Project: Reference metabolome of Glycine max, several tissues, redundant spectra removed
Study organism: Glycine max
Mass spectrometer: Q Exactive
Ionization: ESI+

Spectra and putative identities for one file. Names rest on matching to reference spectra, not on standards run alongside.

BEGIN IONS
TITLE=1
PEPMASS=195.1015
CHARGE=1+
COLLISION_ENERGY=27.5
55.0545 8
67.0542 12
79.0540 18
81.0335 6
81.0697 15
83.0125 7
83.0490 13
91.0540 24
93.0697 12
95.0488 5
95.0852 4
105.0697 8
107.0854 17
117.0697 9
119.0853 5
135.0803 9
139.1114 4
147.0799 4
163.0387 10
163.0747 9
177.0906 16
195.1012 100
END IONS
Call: Composition C11H15O3+; not identified further. Likely class: Pyrans. Estimated probability 1.00.
Fragment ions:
- 195.1012 = C11H15O3+ (precursor)
- 177.0906 = C11H13O2+
- 163.0747 = C10H11O2+
- 147.0799 = C10H11O+
- 139.1114 = C9H15O+
- 135.0803 = C9H11O+
- 119.0853 = C9H11+
- 117.0697 = C9H9+
- 107.0854 = C8H11+
- 105.0697 = C8H9+
- 95.0852 = C7H11+
- 95.0488 = C6H7O+
- 93.0697 = C7H9+
- 91.0540 = C7H7+
- 83.0490 = C5H7O+
- 83.0125 = C4H3O2+
- 81.0697 = C6H9+
- 81.0335 = C5H5O+
- 79.0540 = C6H7+
- 67.0542 = C5H7+
- 55.0545 = C4H7+

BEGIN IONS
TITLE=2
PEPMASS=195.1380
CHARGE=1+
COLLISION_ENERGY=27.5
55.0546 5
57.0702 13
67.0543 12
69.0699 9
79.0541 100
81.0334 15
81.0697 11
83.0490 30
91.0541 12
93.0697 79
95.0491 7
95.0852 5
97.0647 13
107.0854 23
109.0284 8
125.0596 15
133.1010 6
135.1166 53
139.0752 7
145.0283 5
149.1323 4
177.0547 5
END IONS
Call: Composition C12H19O2+; not identified further. Estimated probability 1.00.
Fragment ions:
- 149.1323 = C11H17+
- 139.0752 = C8H11O2+
- 135.1166 = C10H15+
- 133.1010 = C10H13+
- 125.0596 = C7H9O2+
- 109.0284 = C6H5O2+
- 107.0854 = C8H11+
- 97.0647 = C6H9O+
- 95.0852 = C7H11+
- 95.0491 = C6H7O+
- 93.0697 = C7H9+
- 91.0541 = C7H7+
- 83.0490 = C5H7O+
- 81.0697 = C6H9+
- 81.0334 = C5H5O+
- 79.0541 = C6H7+
- 69.0699 = C5H9+
- 67.0543 = C5H7+
- 57.0702 = C4H9+
- 55.0546 = C4H7+

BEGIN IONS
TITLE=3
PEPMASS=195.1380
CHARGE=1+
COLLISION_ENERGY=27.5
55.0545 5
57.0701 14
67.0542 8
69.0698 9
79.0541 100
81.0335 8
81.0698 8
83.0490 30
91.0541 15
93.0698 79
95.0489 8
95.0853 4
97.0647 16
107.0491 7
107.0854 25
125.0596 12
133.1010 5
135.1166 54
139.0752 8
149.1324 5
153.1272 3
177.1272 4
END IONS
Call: Composition C12H19O2+; not identified further. Estimated probability 1.00.
Fragment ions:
- 149.1324 = C11H17+
- 139.0752 = C8H11O2+
- 135.1166 = C10H15+
- 133.1010 = C10H13+
- 125.0596 = C7H9O2+
- 107.0854 = C8H11+
- 107.0491 = C7H7O+
- 97.0647 = C6H9O+
- 95.0489 = C6H7O+
- 93.0698 = C7H9+
- 91.0541 = C7H7+
- 83.0490 = C5H7O+
- 81.0698 = C6H9+
- 81.0335 = C5H5O+
- 79.0541 = C6H7+
- 69.0698 = C5H9+
- 67.0542 = C5H7+
- 57.0701 = C4H9+
- 55.0545 = C4H7+

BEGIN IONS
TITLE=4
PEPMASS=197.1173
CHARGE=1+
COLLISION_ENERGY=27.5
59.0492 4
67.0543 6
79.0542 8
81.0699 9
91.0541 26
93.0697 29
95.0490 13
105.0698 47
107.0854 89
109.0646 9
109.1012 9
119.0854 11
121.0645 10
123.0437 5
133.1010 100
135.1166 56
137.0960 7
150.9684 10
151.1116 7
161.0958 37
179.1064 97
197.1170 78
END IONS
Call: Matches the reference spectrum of Loliolide. Formula C11H16O3, ion [M+H]+, structure CC12CC(O)CC(C)(C)C1=CC(=O)O2.
Fragment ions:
- 197.1170 = C11H17O3+ (precursor)
- 179.1064 = C11H15O2+
- 161.0958 = C11H13O+
- 151.1116 = C10H15O+
- 137.0960 = C9H13O+
- 135.1166 = C10H15+
- 133.1010 = C10H13+
- 123.0437 = C7H7O2+
- 121.0645 = C8H9O+
- 119.0854 = C9H11+
- 109.1012 = C8H13+
- 109.0646 = C7H9O+
- 107.0854 = C8H11+
- 105.0698 = C8H9+
- 95.0490 = C6H7O+
- 93.0697 = C7H9+
- 91.0541 = C7H7+
- 81.0699 = C6H9+
- 79.0542 = C6H7+

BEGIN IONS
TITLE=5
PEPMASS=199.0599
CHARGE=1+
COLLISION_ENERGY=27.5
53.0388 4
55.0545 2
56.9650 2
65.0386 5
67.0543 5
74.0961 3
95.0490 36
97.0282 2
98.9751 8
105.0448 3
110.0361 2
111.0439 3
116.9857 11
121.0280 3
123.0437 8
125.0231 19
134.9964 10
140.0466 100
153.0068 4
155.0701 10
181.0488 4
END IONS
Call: [M+H]+, C9H10O5, c1(OC)cc(C(=O)O)cc(OC)c1O, Syringic acid [level 2].
Fragment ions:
- 181.0488 = C9H9O4+
- 155.0701 = C8H11O3+
- 140.0466 = C7H8O3+•
- 125.0231 = C6H5O3+
- 123.0437 = C7H7O2+
- 121.0280 = C7H5O2+
- 111.0439 = C6H7O2+
- 97.0282 = C5H5O2+
- 95.0490 = C6H7O+
- 67.0543 = C5H7+
- 65.0386 = C5H5+
- 53.0388 = C4H5+

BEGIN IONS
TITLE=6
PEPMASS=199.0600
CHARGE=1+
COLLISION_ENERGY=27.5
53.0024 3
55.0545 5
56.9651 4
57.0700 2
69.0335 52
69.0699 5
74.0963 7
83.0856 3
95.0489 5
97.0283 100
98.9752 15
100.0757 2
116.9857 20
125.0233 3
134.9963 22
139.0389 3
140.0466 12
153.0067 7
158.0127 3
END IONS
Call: Composition C9H11O5+; not identified further. Estimated probability 0.99.
Fragment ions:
- 140.0466 = C7H8O3+•
- 97.0283 = C5H5O2+
- 95.0489 = C6H7O+
- 69.0699 = C5H9+
- 69.0335 = C4H5O+
- 55.0545 = C4H7+

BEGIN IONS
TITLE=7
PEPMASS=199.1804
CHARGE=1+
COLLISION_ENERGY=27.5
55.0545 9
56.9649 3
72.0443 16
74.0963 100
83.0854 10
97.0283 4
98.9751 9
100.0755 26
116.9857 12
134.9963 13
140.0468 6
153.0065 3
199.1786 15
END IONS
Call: Likely formula C11H22N2O ([M+H]+, ion C11H23N2O+). Estimated probability 0.93.
Fragment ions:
- 199.1786 = C11H23N2O+ (precursor)
- 100.0755 = C5H10NO+
- 83.0854 = C6H11+
- 74.0963 = C4H12N+
- 72.0443 = C3H6NO+
- 55.0545 = C4H7+
Chance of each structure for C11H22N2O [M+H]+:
- 3-cyclohexyl-1,1-diethylurea, CCN(CC)C(=O)NC1CCCCC1, p=20%
- something else, p=80%

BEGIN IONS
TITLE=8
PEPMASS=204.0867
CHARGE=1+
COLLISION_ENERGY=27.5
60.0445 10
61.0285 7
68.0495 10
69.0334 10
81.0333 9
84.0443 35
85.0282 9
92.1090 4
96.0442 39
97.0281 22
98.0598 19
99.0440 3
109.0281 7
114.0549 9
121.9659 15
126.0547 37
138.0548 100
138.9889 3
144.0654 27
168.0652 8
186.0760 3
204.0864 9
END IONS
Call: Level 2: N-acetylglucosamine | C8H15NO6 | [M+H-H2O]+ | CC(O)=NC1C(O)OC(CO)C(O)C1O The isomer N-Acetyl-D-Mannosamine (CC(=O)NC(C=O)C(O)C(O)C(O)CO) fits about as well.
Fragment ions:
- 204.0864 = C8H14NO5+ (precursor)
- 186.0760 = C8H12NO4+
- 168.0652 = C8H10NO3+
- 144.0654 = C6H10NO3+
- 138.0548 = C7H8NO2+
- 126.0547 = C6H8NO2+
- 114.0549 = C5H8NO2+
- 109.0281 = C6H5O2+
- 99.0440 = C5H7O2+
- 98.0598 = C5H8NO+
- 97.0281 = C5H5O2+
- 96.0442 = C5H6NO+
- 85.0282 = C4H5O2+
- 84.0443 = C4H6NO+
- 81.0333 = C5H5O+
- 69.0334 = C4H5O+
- 68.0495 = C4H6N+
- 61.0285 = C2H5O2+
- 60.0445 = C2H6NO+

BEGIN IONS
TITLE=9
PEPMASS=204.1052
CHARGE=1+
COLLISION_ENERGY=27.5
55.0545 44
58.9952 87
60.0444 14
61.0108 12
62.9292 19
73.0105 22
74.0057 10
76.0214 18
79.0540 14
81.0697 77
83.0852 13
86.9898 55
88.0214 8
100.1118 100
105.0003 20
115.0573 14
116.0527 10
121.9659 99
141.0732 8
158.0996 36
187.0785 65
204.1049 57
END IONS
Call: Likely formula C9H17NO2S ([M+H]+, ion C9H18NO2S+). Likely class: Carboxylic acids and derivatives. Estimated probability 0.97.
Fragment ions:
- 204.1049 = C9H18NO2S+ (precursor)
- 187.0785 = C9H15O2S+
- 158.0996 = C8H16NS+
- 141.0732 = C8H13S+
- 116.0527 = C5H10NS+
- 115.0573 = C6H11S+
- 105.0003 = C3H5O2S+
- 100.1118 = C6H14N+
- 88.0214 = C3H6NS+
- 86.9898 = C3H3OS+
- 83.0852 = C6H11+
- 81.0697 = C6H9+
- 79.0540 = C6H7+
- 76.0214 = C2H6NS+
- 74.0057 = C2H4NS+
- 73.0105 = C3H5S+
- 61.0108 = C2H5S+
- 60.0444 = C2H6NO+
- 58.9952 = C2H3S+
- 55.0545 = C4H7+
Chance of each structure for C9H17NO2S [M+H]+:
- 2-pentyl-1,3-thiazolidine-4-carboxylic acid, CCCCCC1NC(C(=O)O)CS1, p=27%
- 2-pentan-2-yl-1,3-thiazolidine-4-carboxylic acid, CCCC(C)C1NC(C(=O)O)CS1, p=12%
- CC(C)CCC1NC(C(=O)O)CS1 (in silico), p=4%
- CCC(C)CC1NC(C(=O)O)CS1 (in silico), p=3%
- something else, p=54%

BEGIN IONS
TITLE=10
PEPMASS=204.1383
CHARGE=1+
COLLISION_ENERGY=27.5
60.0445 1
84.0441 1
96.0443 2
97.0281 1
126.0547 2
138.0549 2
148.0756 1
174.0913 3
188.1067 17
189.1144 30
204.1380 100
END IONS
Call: Likely formula C13H17NO ([M+H]+, ion C13H18NO+). Estimated probability 0.84.
Fragment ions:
- 204.1380 = C13H18NO+ (precursor)
- 189.1144 = C12H15NO+•
- 188.1067 = C12H14NO+
- 174.0913 = C11H12NO+
- 96.0443 = C5H6NO+

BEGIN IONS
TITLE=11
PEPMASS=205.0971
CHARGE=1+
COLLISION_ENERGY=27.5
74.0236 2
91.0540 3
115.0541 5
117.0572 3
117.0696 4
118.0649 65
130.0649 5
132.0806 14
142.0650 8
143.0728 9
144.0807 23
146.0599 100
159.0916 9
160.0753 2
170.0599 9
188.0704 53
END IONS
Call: Putatively Tryptophan (C11H12N2O2, [M+H]+): NC(Cc1c[nH]c2ccccc12)C(=O)O.
Fragment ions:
- 188.0704 = C11H10NO2+
- 170.0599 = C11H8NO+
- 160.0753 = C10H10NO+
- 159.0916 = C10H11N2+ tryptophan immonium
- 146.0599 = C9H8NO+
- 144.0807 = C10H10N+
- 142.0650 = C10H8N+
- 132.0806 = C9H10N+ (*Cc1c[nH]c2ccccc12)
- 130.0649 = C9H8N+ indolylmethyl (quinolinium)
- 118.0649 = C8H8N+ (*c1c[nH]c2ccccc12)
- 117.0696 = C9H9+
- 115.0541 = C9H7+
- 91.0540 = C7H7+
- 74.0236 = C2H4NO2+

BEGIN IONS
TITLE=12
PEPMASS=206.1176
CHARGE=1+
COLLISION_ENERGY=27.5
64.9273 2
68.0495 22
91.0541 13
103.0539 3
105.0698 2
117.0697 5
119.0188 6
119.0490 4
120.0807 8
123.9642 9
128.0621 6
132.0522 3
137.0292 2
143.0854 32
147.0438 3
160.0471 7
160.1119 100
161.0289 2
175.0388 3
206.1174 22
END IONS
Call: Likely formula C12H15NO2 ([M+H]+, ion C12H16NO2+). Estimated probability 0.95.
Fragment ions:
- 206.1174 = C12H16NO2+ (precursor)
- 160.1119 = C11H14N+
- 143.0854 = C11H11+
- 120.0807 = C8H10N+
- 119.0490 = C8H7O+
- 117.0697 = C9H9+
- 91.0541 = C7H7+
- 68.0495 = C4H6N+

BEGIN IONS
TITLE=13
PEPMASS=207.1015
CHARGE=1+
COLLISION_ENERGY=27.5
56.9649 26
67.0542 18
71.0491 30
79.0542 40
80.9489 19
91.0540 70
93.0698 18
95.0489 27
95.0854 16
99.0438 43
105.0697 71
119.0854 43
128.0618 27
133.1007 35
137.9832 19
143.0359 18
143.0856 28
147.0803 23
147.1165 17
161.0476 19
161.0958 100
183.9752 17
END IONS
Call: Composition C12H15O3+; not identified further. Estimated probability 1.00.
Fragment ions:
- 161.0958 = C11H13O+
- 147.0803 = C10H11O+
- 143.0856 = C11H11+
- 133.1007 = C10H13+
- 128.0618 = C10H8+•
- 119.0854 = C9H11+
- 105.0697 = C8H9+
- 99.0438 = C5H7O2+
- 95.0854 = C7H11+
- 95.0489 = C6H7O+
- 93.0698 = C7H9+
- 91.0540 = C7H7+
- 79.0542 = C6H7+
- 71.0491 = C4H7O+
- 67.0542 = C5H7+

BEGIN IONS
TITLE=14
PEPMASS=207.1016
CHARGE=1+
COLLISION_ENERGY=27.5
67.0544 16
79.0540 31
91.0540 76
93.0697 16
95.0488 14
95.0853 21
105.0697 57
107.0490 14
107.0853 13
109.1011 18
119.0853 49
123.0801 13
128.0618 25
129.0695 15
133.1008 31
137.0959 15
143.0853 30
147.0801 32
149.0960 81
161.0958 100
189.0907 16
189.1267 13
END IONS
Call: Composition C12H15O3+; not identified further. Estimated probability 1.00.
Fragment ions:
- 189.0907 = C12H13O2+
- 161.0958 = C11H13O+
- 149.0960 = C10H13O+
- 147.0801 = C10H11O+
- 143.0853 = C11H11+
- 137.0959 = C9H13O+
- 133.1008 = C10H13+
- 129.0695 = C10H9+
- 128.0618 = C10H8+•
- 123.0801 = C8H11O+
- 119.0853 = C9H11+
- 109.1011 = C8H13+
- 107.0853 = C8H11+
- 107.0490 = C7H7O+
- 105.0697 = C8H9+
- 95.0853 = C7H11+
- 95.0488 = C6H7O+
- 93.0697 = C7H9+
- 91.0540 = C7H7+
- 79.0540 = C6H7+
- 67.0544 = C5H7+

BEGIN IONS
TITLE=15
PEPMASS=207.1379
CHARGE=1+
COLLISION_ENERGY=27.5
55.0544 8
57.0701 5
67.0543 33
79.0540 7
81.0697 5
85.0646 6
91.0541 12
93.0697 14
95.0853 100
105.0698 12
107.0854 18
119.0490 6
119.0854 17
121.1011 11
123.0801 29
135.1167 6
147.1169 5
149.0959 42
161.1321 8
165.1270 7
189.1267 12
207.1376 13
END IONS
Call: Composition C13H19O2+; not identified further. Estimated probability 1.00.
Fragment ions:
- 207.1376 = C13H19O2+ (precursor)
- 189.1267 = C13H17O+
- 165.1270 = C11H17O+
- 161.1321 = C12H17+
- 149.0959 = C10H13O+
- 147.1169 = C11H15+
- 135.1167 = C10H15+
- 123.0801 = C8H11O+
- 121.1011 = C9H13+
- 119.0854 = C9H11+
- 119.0490 = C8H7O+
- 107.0854 = C8H11+
- 105.0698 = C8H9+
- 95.0853 = C7H11+
- 93.0697 = C7H9+
- 91.0541 = C7H7+
- 85.0646 = C5H9O+
- 81.0697 = C6H9+
- 79.0540 = C6H7+
- 67.0543 = C5H7+
- 57.0701 = C4H9+
- 55.0544 = C4H7+
Chance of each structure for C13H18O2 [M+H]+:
- 4-Oxo-b-ionone, CC(=O)C=CC1=C(C)C(=O)CCC1(C)C, p=8%
- 3,5,5-trimethyl-4-[(E)-3-oxobut-1-enyl]cyclohex-2-en-1-one, CC(=O)C=CC1C(C)=CC(=O)CC1(C)C, p=5%
- something else, p=87%

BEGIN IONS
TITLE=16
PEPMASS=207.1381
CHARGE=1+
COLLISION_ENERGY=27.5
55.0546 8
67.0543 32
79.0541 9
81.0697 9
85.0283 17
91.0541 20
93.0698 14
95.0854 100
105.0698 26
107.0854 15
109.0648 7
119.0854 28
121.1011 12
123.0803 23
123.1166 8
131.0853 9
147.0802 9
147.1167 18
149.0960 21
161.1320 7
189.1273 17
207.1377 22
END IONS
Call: Composition C13H19O2+; not identified further. Estimated probability 1.00.
Fragment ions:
- 207.1377 = C13H19O2+ (precursor)
- 189.1273 = C13H17O+
- 161.1320 = C12H17+
- 149.0960 = C10H13O+
- 147.1167 = C11H15+
- 147.0802 = C10H11O+
- 131.0853 = C10H11+
- 123.1166 = C9H15+
- 123.0803 = C8H11O+
- 121.1011 = C9H13+
- 119.0854 = C9H11+
- 109.0648 = C7H9O+
- 107.0854 = C8H11+
- 105.0698 = C8H9+
- 95.0854 = C7H11+
- 93.0698 = C7H9+
- 91.0541 = C7H7+
- 85.0283 = C4H5O2+
- 81.0697 = C6H9+
- 79.0541 = C6H7+
- 67.0543 = C5H7+
- 55.0546 = C4H7+
Chance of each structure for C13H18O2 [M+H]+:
- 4-Oxo-b-ionone, CC(=O)C=CC1=C(C)C(=O)CCC1(C)C, p=8%
- 3,5,5-trimethyl-4-[(E)-3-oxobut-1-enyl]cyclohex-2-en-1-one, CC(=O)C=CC1C(C)=CC(=O)CC1(C)C, p=5%
- something else, p=87%

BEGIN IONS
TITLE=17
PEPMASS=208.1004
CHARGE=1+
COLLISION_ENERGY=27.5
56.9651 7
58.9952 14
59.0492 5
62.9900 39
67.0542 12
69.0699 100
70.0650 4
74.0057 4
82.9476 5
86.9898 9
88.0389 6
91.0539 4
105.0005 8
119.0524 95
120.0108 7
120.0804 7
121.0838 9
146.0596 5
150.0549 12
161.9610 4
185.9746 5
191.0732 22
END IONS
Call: Composition C8H18NO3S+; not identified further. Estimated probability 1.00.
Fragment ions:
- 191.0732 = C8H15O3S+
- 120.0804 = C8H10N+
- 120.0108 = C3H6NO2S+
- 119.0524 = C5H11OS+
- 105.0005 = C3H5O2S+
- 91.0539 = C7H7+
- 88.0389 = C3H6NO2+
- 86.9898 = C3H3OS+
- 74.0057 = C2H4NS+
- 70.0650 = C4H8N+
- 69.0699 = C5H9+
- 67.0542 = C5H7+
- 62.9900 = CH3OS+
- 59.0492 = C3H7O+
- 58.9952 = C2H3S+

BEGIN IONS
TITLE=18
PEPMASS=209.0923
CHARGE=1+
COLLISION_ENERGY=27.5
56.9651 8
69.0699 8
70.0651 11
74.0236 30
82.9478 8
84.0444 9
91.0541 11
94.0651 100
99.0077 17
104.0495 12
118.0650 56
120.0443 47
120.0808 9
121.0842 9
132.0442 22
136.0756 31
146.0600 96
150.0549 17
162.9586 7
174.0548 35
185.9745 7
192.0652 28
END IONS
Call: Neutral formula C10H12N2O3 ([M+H]+); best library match Kynurenine, SMILES c1cccc(C(=O)CC(N)C(=O)O)c1N.
Fragment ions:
- 192.0652 = C10H10NO3+
- 174.0548 = C10H8NO2+
- 150.0549 = C8H8NO2+
- 146.0600 = C9H8NO+
- 136.0756 = C8H10NO+ (*CC(=O)c1ccccc1N)
- 132.0442 = C8H6NO+
- 120.0443 = C7H6NO+ (*C(=O)c1ccccc1N)
- 118.0650 = C8H8N+
- 104.0495 = C7H6N+
- 99.0077 = C4H3O3+
- 94.0651 = C6H8N+ (*c1ccccc1N)
- 74.0236 = C2H4NO2+

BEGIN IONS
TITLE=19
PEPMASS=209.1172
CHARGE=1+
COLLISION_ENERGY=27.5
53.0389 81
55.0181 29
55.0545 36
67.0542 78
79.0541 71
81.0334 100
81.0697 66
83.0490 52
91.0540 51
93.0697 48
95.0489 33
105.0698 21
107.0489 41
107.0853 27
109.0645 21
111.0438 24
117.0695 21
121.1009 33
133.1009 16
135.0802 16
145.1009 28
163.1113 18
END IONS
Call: Composition C12H17O3+; not identified further. Estimated probability 1.00.
Fragment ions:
- 163.1113 = C11H15O+
- 145.1009 = C11H13+
- 135.0802 = C9H11O+
- 133.1009 = C10H13+
- 121.1009 = C9H13+
- 117.0695 = C9H9+
- 111.0438 = C6H7O2+
- 109.0645 = C7H9O+
- 107.0853 = C8H11+
- 107.0489 = C7H7O+
- 105.0698 = C8H9+
- 95.0489 = C6H7O+
- 93.0697 = C7H9+
- 91.0540 = C7H7+
- 83.0490 = C5H7O+
- 81.0697 = C6H9+
- 81.0334 = C5H5O+
- 79.0541 = C6H7+
- 67.0542 = C5H7+
- 55.0545 = C4H7+
- 55.0181 = C3H3O+
- 53.0389 = C4H5+

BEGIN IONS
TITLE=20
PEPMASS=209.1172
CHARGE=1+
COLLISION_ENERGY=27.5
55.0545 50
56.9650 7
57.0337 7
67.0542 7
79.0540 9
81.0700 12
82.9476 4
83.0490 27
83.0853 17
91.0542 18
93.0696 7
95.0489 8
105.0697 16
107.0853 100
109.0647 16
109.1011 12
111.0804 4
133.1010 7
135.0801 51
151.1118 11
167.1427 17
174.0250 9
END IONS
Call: Composition C12H17O3+; not identified further. Estimated probability 0.99.
Fragment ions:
- 151.1118 = C10H15O+
- 135.0801 = C9H11O+
- 133.1010 = C10H13+
- 109.1011 = C8H13+
- 109.0647 = C7H9O+
- 107.0853 = C8H11+
- 105.0697 = C8H9+
- 95.0489 = C6H7O+
- 93.0696 = C7H9+
- 91.0542 = C7H7+
- 83.0853 = C6H11+
- 83.0490 = C5H7O+
- 81.0700 = C6H9+
- 79.0540 = C6H7+
- 67.0542 = C5H7+
- 57.0337 = C3H5O+
- 55.0545 = C4H7+

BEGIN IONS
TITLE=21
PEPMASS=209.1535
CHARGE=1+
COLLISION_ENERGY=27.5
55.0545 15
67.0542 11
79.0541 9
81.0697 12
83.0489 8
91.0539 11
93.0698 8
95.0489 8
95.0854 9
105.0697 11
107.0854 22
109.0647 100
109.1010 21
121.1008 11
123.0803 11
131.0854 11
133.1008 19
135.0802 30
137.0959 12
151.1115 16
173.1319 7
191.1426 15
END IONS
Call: Composition C13H21O2+; not identified further. Estimated probability 1.00.
Fragment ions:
- 191.1426 = C13H19O+
- 173.1319 = C13H17+
- 151.1115 = C10H15O+
- 137.0959 = C9H13O+
- 135.0802 = C9H11O+
- 133.1008 = C10H13+
- 131.0854 = C10H11+
- 123.0803 = C8H11O+
- 121.1008 = C9H13+
- 109.1010 = C8H13+
- 109.0647 = C7H9O+
- 107.0854 = C8H11+
- 105.0697 = C8H9+
- 95.0854 = C7H11+
- 95.0489 = C6H7O+
- 93.0698 = C7H9+
- 91.0539 = C7H7+
- 83.0489 = C5H7O+
- 81.0697 = C6H9+
- 79.0541 = C6H7+
- 67.0542 = C5H7+
- 55.0545 = C4H7+

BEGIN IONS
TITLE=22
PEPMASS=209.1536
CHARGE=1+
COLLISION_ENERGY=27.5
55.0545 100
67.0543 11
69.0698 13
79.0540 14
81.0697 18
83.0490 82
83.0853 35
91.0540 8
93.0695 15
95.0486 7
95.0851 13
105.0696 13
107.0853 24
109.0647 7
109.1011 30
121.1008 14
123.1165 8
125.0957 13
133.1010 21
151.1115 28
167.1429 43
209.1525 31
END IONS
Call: Composition C13H21O2+; not identified further. Estimated probability 1.00.
Fragment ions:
- 209.1525 = C13H21O2+ (precursor)
- 167.1429 = C11H19O+
- 151.1115 = C10H15O+
- 133.1010 = C10H13+
- 125.0957 = C8H13O+
- 123.1165 = C9H15+
- 121.1008 = C9H13+
- 109.1011 = C8H13+
- 109.0647 = C7H9O+
- 107.0853 = C8H11+
- 105.0696 = C8H9+
- 95.0851 = C7H11+
- 95.0486 = C6H7O+
- 93.0695 = C7H9+
- 91.0540 = C7H7+
- 83.0853 = C6H11+
- 83.0490 = C5H7O+
- 81.0697 = C6H9+
- 79.0540 = C6H7+
- 69.0698 = C5H9+
- 67.0543 = C5H7+
- 55.0545 = C4H7+

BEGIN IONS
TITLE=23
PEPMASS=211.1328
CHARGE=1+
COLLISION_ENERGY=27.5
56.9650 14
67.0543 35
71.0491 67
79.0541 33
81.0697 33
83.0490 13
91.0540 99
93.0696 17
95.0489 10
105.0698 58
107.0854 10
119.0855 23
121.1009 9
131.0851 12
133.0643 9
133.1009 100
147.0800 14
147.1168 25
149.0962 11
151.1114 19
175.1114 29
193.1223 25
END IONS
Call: Composition C12H19O3+; not identified further. Estimated probability 1.00.
Fragment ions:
- 193.1223 = C12H17O2+
- 175.1114 = C12H15O+
- 151.1114 = C10H15O+
- 149.0962 = C10H13O+
- 147.1168 = C11H15+
- 147.0800 = C10H11O+
- 133.1009 = C10H13+
- 133.0643 = C9H9O+
- 131.0851 = C10H11+
- 121.1009 = C9H13+
- 119.0855 = C9H11+
- 107.0854 = C8H11+
- 105.0698 = C8H9+
- 95.0489 = C6H7O+
- 93.0696 = C7H9+
- 91.0540 = C7H7+
- 83.0490 = C5H7O+
- 81.0697 = C6H9+
- 79.0541 = C6H7+
- 71.0491 = C4H7O+
- 67.0543 = C5H7+

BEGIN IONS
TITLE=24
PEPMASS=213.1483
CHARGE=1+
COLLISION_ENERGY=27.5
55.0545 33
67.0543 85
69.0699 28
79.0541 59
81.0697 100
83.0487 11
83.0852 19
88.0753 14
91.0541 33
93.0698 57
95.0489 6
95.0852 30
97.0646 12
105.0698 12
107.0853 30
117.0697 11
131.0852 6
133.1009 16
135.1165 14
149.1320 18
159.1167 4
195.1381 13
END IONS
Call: Composition C12H21O3+; not identified further. Estimated probability 1.00.
Fragment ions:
- 195.1381 = C12H19O2+
- 159.1167 = C12H15+
- 149.1320 = C11H17+
- 135.1165 = C10H15+
- 133.1009 = C10H13+
- 131.0852 = C10H11+
- 117.0697 = C9H9+
- 107.0853 = C8H11+
- 105.0698 = C8H9+
- 97.0646 = C6H9O+
- 95.0852 = C7H11+
- 95.0489 = C6H7O+
- 93.0698 = C7H9+
- 91.0541 = C7H7+
- 83.0852 = C6H11+
- 83.0487 = C5H7O+
- 81.0697 = C6H9+
- 79.0541 = C6H7+
- 69.0699 = C5H9+
- 67.0543 = C5H7+
- 55.0545 = C4H7+

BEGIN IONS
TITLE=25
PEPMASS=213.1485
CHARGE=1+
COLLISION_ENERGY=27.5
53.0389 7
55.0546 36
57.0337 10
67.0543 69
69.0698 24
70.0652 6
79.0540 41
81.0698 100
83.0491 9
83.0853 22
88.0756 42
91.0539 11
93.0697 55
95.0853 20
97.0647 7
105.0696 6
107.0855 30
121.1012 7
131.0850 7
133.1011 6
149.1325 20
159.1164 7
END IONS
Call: Composition C12H21O3+; not identified further. Estimated probability 1.00.
Fragment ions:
- 159.1164 = C12H15+
- 149.1325 = C11H17+
- 133.1011 = C10H13+
- 131.0850 = C10H11+
- 121.1012 = C9H13+
- 107.0855 = C8H11+
- 105.0696 = C8H9+
- 97.0647 = C6H9O+
- 95.0853 = C7H11+
- 93.0697 = C7H9+
- 91.0539 = C7H7+
- 83.0853 = C6H11+
- 83.0491 = C5H7O+
- 81.0698 = C6H9+
- 79.0540 = C6H7+
- 69.0698 = C5H9+
- 67.0543 = C5H7+
- 57.0337 = C3H5O+
- 55.0546 = C4H7+
- 53.0389 = C4H5+
